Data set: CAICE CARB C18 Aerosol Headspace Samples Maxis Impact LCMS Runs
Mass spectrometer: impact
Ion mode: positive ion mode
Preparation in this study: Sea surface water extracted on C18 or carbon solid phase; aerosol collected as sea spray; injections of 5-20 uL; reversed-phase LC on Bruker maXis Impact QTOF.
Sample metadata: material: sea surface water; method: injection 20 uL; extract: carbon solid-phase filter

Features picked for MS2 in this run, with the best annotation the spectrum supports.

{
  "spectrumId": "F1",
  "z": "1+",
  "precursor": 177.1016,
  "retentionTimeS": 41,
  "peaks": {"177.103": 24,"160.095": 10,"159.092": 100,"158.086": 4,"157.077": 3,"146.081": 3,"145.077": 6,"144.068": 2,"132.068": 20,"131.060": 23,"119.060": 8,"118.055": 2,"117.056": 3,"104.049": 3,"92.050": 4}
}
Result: C10H13N2O+; most likely C10H12N2O as [M+H]+. No structure assigned.
Annotated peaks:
- 119.060: C7H7N2+
- 131.060: C8H7N2+
- 145.077: C9H9N2+
- 159.092: C10H11N2+
- 177.103: C10H13N2O+ precursor
Chance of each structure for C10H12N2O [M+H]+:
- 3-(1H-benzimidazol-2-yl)propan-1-ol, OCCCc1nc2ccccc2[nH]1: 0.45
- other: 0.55

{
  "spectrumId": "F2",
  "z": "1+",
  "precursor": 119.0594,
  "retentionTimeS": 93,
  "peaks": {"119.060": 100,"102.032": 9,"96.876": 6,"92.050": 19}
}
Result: C7H7N2+; most likely C7H6N2 as [M+H]+. No structure assigned.
Annotated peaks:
- 92.050: C6H6N+
- 102.032: C7H4N+
- 119.060: C7H7N2+ precursor
Chance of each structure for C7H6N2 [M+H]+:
- Indazole, c1ccc2[nH]ncc2c1: 0.37
- 2-(1H-azirin-2-yl)pyridine, C1=C(c2ccccn2)N1: 0.12
- 3-Aminobenzonitril, N#Cc1cccc(N)c1: 0.06
- other: 0.45

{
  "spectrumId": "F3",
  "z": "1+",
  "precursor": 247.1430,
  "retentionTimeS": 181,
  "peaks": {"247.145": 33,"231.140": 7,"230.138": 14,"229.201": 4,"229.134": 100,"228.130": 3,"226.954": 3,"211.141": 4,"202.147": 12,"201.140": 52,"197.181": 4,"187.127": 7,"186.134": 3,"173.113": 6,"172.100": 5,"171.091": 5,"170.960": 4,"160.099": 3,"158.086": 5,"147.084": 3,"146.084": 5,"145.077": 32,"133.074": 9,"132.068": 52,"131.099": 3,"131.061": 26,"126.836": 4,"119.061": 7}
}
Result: Composition C14H19N2O2+; not identified further. Likely class: Benzimidazoles.
Annotated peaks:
- 119.061: C7H7N2+
- 131.061: C8H7N2+
- 145.077: C9H9N2+
- 171.091: C11H11N2+
- 201.140: C13H17N2+
- 229.134: C14H17N2O+
- 247.145: C14H19N2O2+ precursor

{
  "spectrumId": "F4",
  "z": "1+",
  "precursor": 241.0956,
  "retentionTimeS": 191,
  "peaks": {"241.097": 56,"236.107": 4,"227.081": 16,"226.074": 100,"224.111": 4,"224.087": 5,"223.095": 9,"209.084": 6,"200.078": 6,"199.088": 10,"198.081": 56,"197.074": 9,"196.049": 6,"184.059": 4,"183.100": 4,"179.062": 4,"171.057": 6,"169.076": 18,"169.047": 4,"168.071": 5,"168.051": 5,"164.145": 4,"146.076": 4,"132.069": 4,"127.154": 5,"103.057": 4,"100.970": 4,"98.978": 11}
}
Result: C14H13N2O2+; most likely C14H12N2O2 as [M+H]+. No structure assigned.
Annotated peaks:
- 169.076: C11H9N2+
- 171.057: C10H7N2O+
- 179.062: C12H7N2+
- 199.088: C12H11N2O+
- 227.081: C13H11N2O2+
- 241.097: C14H13N2O2+ precursor
Chance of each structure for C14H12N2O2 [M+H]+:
- 2-(1H-benzimidazol-2-yl)-6-methoxyphenol, COc1cccc(-c2nc3ccccc3[nH]2)c1O: 0.22
- 4-(1H-benzimidazol-2-yl)-2-methoxyphenol, COc1cc(-c2nc3ccccc3[nH]2)ccc1O: 0.12
- other: 0.66

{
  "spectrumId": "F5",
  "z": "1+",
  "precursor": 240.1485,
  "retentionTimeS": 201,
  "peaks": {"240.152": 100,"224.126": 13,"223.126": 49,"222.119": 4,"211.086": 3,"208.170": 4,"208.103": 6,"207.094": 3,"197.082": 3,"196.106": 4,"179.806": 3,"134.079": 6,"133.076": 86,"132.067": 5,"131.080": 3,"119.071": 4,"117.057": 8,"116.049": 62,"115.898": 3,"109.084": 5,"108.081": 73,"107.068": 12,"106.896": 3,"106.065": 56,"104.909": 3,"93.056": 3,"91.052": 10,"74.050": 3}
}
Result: C15H17N3, seen as [M+H]+. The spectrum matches Ditolylguanidine, Cc1ccccc1N=C(N)Nc1ccccc1C (MSI level 2). Isomers are not excluded. Class: Benzenoids > Benzene and substituted derivatives.
Annotated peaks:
- 106.065: C7H8N+
- 108.081: C7H10N+
- 116.049: C8H6N+
- 133.076: C8H9N2+
- 223.126: C15H15N2+
- 240.152: C15H18N3+ precursor

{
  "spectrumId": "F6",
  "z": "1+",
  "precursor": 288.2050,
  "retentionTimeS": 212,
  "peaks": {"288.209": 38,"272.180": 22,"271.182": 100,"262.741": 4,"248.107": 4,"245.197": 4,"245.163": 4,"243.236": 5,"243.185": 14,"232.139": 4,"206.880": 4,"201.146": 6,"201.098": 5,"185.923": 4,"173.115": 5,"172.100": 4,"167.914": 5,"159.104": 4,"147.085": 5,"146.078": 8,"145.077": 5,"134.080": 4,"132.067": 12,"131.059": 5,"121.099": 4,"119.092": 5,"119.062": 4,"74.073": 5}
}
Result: C17H26N3O+; most likely C17H25N3O as [M+H]+. No structure assigned.
Annotated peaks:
- 119.062: C7H7N2+
- 131.059: C8H7N2+
- 145.077: C9H9N2+
- 243.185: C16H23N2+
- 245.163: C15H21N2O+
- 271.182: C17H23N2O+
- 288.209: C17H26N3O+ precursor
Chance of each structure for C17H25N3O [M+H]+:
- NC(=O)CCCCCCCCCc1nc2ccccc2[nH]1 (in silico): 0.14
- other: 0.86

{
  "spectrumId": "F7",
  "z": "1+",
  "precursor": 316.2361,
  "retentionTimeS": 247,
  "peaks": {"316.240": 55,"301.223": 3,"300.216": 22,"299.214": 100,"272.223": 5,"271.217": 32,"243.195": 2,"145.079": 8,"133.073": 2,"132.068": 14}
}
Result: C19H30N3O+; most likely C19H29N3O as [M+H]+. No structure assigned.
Annotated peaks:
- 271.217: C18H27N2+
- 299.214: C19H27N2O+
- 316.240: C19H30N3O+ precursor
Chance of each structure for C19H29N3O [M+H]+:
- NC(=O)CCCCCCCCCCCc1nc2ccccc2[nH]1 (in silico): 0.21
- other: 0.79

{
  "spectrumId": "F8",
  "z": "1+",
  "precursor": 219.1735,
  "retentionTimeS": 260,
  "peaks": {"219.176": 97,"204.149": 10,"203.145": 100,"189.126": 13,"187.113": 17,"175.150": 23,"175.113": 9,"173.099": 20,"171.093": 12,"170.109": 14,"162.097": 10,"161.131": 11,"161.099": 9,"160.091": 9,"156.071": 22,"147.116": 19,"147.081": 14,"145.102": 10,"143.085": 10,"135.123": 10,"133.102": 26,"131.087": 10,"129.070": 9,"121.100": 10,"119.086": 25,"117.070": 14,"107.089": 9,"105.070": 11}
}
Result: Composition C15H23O+; not identified further.
Annotated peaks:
- 105.070: C8H9+
- 117.070: C9H9+
- 119.086: C9H11+
- 121.100: C9H13+
- 131.087: C10H11+
- 133.102: C10H13+
- 145.102: C11H13+
- 147.081: C10H11O+
- 147.116: C11H15+
- 161.131: C12H17+
- 175.113: C12H15O+
- 189.126: C13H17O+
- 203.145: C14H19O+
- 219.176: C15H23O+ precursor
